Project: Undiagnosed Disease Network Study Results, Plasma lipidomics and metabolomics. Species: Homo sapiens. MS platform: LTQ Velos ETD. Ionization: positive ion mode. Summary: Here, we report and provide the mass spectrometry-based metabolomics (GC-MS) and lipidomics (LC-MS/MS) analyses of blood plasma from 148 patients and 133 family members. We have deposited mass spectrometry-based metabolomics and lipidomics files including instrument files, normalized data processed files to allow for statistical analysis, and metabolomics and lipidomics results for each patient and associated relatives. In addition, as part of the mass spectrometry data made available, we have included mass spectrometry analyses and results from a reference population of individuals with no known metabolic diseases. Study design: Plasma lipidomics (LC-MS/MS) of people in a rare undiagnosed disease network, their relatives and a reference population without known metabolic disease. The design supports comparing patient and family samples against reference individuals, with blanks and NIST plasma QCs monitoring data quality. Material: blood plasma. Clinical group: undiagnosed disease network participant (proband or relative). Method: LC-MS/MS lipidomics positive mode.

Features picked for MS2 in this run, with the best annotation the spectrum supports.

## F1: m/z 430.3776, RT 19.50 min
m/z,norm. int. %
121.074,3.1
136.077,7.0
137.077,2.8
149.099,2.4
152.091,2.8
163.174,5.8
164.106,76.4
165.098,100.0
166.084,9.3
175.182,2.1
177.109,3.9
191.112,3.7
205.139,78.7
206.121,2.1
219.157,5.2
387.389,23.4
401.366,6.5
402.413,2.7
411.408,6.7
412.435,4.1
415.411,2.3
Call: No annotation.

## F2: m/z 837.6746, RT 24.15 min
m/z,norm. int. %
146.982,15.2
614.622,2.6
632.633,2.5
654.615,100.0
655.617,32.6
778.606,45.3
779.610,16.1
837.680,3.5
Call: C47H95N2NaO6P+; most likely C47H95N2O6P as [M+Na]+. No structure assigned. Estimated probability 0.99.
Peaks: 837.680 = precursor | 778.606 = C44H86NNaO6P+ loss of C3H9N | 146.982 = C2H5NaO4P+

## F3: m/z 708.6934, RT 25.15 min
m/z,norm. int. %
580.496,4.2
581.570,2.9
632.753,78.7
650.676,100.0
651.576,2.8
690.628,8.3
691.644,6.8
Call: Unassigned.
